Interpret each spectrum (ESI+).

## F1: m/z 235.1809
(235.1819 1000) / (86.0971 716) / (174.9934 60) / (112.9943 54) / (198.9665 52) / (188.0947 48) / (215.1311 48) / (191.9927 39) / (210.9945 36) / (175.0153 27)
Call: C14H23N2O+; most likely C14H22N2O as [M+H]+. No structure assigned. Class: Benzene and substituted derivatives. Retention 125 s.
Fragment ions: 235.1819 = precursor | 86.0971 = C5H12N+

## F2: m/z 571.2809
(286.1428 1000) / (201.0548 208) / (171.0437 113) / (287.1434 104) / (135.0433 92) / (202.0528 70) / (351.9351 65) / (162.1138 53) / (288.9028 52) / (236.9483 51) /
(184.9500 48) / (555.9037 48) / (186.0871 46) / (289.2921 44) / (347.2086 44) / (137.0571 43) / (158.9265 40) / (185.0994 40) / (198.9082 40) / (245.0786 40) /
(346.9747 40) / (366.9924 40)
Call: Composition C34H39N2O6+; not identified further. Retention 353 s.
Fragment ions: 286.1428 = C14H22O6+• | 245.0786 = C9H13N2O6+ | 201.0548 = C12H9O3+ | 171.0437 = C11H7O2+ | 162.1138 = C7H16NO3+ | 137.0571 = C3H9N2O4+

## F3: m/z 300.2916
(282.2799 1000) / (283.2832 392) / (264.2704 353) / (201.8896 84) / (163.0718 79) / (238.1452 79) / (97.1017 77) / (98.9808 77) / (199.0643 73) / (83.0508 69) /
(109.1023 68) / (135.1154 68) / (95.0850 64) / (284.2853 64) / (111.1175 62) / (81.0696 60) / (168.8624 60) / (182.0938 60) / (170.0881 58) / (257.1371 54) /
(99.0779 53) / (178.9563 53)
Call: Composition C18H38NO2+; not identified further. Retention 401 s.
Fragment ions: 282.2799 = C18H36NO+ (H2O lost) | 264.2704 = C18H34N+ (2 H2O lost) | 111.1175 = C8H15+ | 109.1023 = C8H13+ | 97.1017 = C7H13+ | 95.0850 = C7H11+ | 81.0696 = C6H9+

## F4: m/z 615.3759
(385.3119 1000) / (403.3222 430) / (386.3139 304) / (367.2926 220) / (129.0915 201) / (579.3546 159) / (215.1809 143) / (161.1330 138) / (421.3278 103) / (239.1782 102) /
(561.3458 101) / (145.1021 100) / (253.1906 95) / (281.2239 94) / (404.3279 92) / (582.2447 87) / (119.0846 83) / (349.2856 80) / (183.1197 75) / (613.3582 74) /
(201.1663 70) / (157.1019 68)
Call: Composition C32H55O11+; not identified further. Class: Steroids and steroid derivatives. Retention 285 s.
Fragment ions: 579.3546 = C32H51O9+ (2 H2O lost) | 561.3458 = C32H49O8+ (3 H2O lost) | 403.3222 = C26H43O3+ | 385.3119 = C26H41O2+ | 215.1809 = C16H23+ | 161.1330 = C12H17+ | 157.1019 = C12H13+ | 145.1021 = C11H13+ | 129.0915 = C7H13O2+

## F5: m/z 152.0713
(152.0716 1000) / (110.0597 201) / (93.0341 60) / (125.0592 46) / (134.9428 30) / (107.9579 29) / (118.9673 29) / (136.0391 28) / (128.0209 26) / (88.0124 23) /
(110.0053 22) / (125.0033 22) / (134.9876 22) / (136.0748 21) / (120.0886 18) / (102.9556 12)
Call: C8H10NO2+; most likely C8H9NO2 as [M+H]+. No structure assigned. Retention 75 s.
Possible structures for C8H9NO2 [M+H]+ (probability): 8% N-[(E)-2-(furan-3-yl)ethenyl]acetamide, CC(=O)NC=Cc1ccoc1 | 4% Acetaminophen, CC(=O)Nc1ccc(O)cc1 | 3% N-(6-oxocyclohexa-1,4-dien-1-yl)acetamide, CC(=O)NC1=CCC=CC1=O | 85% other
Fragment ions: 152.0716 = precursor | 136.0391 = C7H6NO2+ (CH4 lost) | 125.0592 = C7H9O2+ (HCN lost) | 110.0597 = C6H8NO+ (C2H2O lost) | 93.0341 = C6H5O+ (C2H5NO lost)

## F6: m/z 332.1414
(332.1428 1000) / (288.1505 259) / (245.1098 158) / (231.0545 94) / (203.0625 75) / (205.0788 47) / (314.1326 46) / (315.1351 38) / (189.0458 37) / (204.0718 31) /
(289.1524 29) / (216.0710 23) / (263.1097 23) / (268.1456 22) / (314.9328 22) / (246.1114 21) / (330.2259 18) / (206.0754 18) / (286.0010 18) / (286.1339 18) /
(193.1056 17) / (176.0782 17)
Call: C17H19FN3O3+; most likely C17H18FN3O3 as [M+H]+. No structure assigned. Class: Quinolines and derivatives. Retention 134 s.
Fragment ions: 332.1428 = precursor | 314.1326 = C17H17FN3O2+ (H2O lost) | 288.1505 = C16H19FN3O+ (CO2 lost) | 263.1097 = C15H16FO3+ (C2H3N3 lost) | 205.0788 = C11H10FN2O+ | 189.0458 = C10H6FN2O+

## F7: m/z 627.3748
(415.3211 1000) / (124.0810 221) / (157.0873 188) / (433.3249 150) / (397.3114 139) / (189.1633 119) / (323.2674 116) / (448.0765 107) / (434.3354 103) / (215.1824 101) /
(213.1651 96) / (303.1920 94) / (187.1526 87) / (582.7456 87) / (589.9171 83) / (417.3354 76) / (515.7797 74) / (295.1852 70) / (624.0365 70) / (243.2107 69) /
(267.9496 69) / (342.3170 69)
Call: Composition C33H55O11+; not identified further. Retention 326 s.
Fragment ions: 417.3354 = C27H45O3+ | 415.3211 = C27H43O3+ | 397.3114 = C27H41O2+ | 243.2107 = C18H27+ | 213.1651 = C16H21+ | 189.1633 = C14H21+ | 157.0873 = C8H13O3+

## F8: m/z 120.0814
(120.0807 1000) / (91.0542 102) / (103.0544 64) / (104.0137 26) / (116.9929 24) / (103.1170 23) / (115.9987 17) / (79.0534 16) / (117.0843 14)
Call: Composition C8H10N+; not identified further. Retention 33 s.
Fragment ions: 120.0807 = precursor | 103.0544 = C8H7+ (NH3 lost) | 91.0542 = C7H7+ (CH3N lost)

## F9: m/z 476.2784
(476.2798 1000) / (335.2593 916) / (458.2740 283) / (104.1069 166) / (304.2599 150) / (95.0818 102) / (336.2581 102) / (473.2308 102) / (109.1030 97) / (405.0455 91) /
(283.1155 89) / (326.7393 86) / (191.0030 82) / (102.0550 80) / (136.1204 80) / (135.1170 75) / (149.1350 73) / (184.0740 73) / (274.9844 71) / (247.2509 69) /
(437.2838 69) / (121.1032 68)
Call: Composition C23H43NO7P+; not identified further. Retention 394 s.
Fragment ions: 476.2798 = precursor | 335.2593 = C21H35O3+ | 184.0740 = C5H15NO4P+ | 135.1170 = C10H15+ | 104.1069 = C5H14NO+ | 102.0550 = C4H8NO2+

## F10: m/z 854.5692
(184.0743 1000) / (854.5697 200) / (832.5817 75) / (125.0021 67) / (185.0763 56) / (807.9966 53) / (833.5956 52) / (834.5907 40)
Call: Composition C48H82NNaO8P+; not identified further. Class: Glycerophospholipids. Another ion of the same compound would help confirm this. Retention 731 s.

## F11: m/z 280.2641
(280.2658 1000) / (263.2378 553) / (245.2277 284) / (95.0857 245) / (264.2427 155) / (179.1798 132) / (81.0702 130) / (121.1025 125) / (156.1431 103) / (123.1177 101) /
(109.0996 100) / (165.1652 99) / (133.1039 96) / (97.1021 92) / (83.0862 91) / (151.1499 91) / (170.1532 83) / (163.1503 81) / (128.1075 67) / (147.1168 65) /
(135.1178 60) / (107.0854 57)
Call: Composition C18H34NO+; not identified further. Retention 524 s.
Fragment ions: 280.2658 = precursor | 263.2378 = C18H31O+ (NH3 lost) | 245.2277 = C18H29+ (H2O + NH3 lost) | 179.1798 = C13H23+ | 165.1652 = C12H21+ | 147.1168 = C11H15+ | 135.1178 = C10H15+ | 128.1075 = C7H14NO+ | 123.1177 = C9H15+ | 121.1025 = C9H13+ | 107.0854 = C8H11+ | 97.1021 = C7H13+ | 95.0857 = C7H11+ | 83.0862 = C6H11+ | 81.0702 = C6H9+

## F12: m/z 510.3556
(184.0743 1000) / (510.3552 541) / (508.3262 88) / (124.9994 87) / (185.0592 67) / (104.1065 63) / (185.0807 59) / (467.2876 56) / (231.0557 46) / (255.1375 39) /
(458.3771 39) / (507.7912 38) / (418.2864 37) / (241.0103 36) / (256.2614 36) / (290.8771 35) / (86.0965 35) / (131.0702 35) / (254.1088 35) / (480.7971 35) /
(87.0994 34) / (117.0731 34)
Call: [M+H]+ of LPC 17:0, C25H52NO7P (rule-based lipid annotation). Retention 452 s.
Fragment ions: 510.3552 = precursor | 185.0807 = C9H13O4+ | 184.0743 = C5H15NO4P+ | 124.9994 = C2H6O4P+ | 104.1065 = C5H14NO+

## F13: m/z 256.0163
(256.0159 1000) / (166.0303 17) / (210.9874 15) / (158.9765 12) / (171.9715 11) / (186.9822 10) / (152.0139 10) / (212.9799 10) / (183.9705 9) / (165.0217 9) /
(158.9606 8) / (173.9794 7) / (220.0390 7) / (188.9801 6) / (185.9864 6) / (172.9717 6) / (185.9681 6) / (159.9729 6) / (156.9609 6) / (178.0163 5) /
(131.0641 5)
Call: Best structure, with high confidence: lamotrigine, Nc1nnc(-c2cccc(Cl)c2Cl)c(N)n1 (C9H7Cl2N5, [M+H]+). Retention 138 s.
Possible structures for C9H7Cl2N5 [M+H]+ (probability): 93% lamotrigine, Nc1nnc(-c2cccc(Cl)c2Cl)c(N)n1 | 7% other
Fragment ions: 256.0159 = precursor | 220.0390 = C9H7ClN5+ (HCl lost) | 186.9822 = C7H5Cl2N2+ (C2H3N3 lost) | 178.0163 = C8H5ClN3+ (CH3ClN2 lost) | 171.9715 = C7H4Cl2N+ (C2H4N4 lost) | 166.0303 = C8H7ClN2+• | 165.0217 = C8H6ClN2+ (CH2ClN3 lost) | 159.9729 = C6H4Cl2N+ (C3H4N4 lost) | 152.0139 = C7H5ClN2+•

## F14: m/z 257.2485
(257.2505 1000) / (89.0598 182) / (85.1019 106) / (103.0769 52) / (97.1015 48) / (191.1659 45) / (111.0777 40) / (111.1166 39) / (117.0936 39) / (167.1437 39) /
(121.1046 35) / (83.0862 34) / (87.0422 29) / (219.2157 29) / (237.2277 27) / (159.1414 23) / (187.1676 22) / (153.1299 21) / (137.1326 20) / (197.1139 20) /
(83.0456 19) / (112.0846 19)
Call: Composition C16H33O2+; not identified further. Class: Fatty Acyls. Possibly formed in the source. Retention 604 s.
Fragment ions: 257.2505 = precursor | 137.1326 = C10H17+ | 111.1166 = C8H15+ | 103.0769 = C5H11O2+ | 97.1015 = C7H13+ | 85.1019 = C6H13+ | 83.0862 = C6H11+

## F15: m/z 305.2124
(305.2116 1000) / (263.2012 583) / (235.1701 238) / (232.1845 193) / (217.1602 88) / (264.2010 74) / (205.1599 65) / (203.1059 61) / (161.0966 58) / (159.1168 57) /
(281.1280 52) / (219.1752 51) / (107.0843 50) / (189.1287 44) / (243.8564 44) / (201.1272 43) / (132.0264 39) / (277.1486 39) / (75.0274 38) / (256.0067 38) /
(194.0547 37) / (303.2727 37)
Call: Composition C19H29O3+; not identified further. Retention 448 s.
Fragment ions: 305.2116 = precursor | 263.2012 = C17H27O2+ (C2H2O lost) | 235.1701 = C15H23O2+ (C4H6O lost) | 232.1845 = C16H24O+• | 219.1752 = C15H23O+ (C4H6O2 lost) | 217.1602 = C15H21O+ (C4H8O2 lost) | 205.1599 = C14H21O+ | 201.1272 = C14H17O+ | 189.1287 = C13H17O+ | 161.0966 = C11H13O+ | 159.1168 = C12H15+

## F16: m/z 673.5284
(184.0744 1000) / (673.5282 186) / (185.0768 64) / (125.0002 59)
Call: C37H74N2O6P+; most likely C37H73N2O6P as [M+H]+. No structure assigned. Class: Sphingolipids. Retention 616 s.
Fragment ions: 673.5282 = precursor | 184.0744 = C5H15NO4P+ | 125.0002 = C2H6O4P+

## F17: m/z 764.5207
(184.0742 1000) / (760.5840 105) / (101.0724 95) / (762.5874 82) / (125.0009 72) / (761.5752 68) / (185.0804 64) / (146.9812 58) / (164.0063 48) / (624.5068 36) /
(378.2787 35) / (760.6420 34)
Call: Composition C41H76NNaO8P+; not identified further. Another ion of the same compound would help confirm this. Retention 843 s.
Fragment ions: 146.9812 = C2H5NaO4P+

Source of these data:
Organism or sample type: Homo sapiens
Instrument: maXis 4G
Preparation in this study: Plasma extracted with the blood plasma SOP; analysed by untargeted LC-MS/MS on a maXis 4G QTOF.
Run details: clinical group: liver cirrhosis; material: blood plasma
Study: Nobel twin study blood plasma
Keywords: blood, serum, twins, NAFLD, Cirrhosis
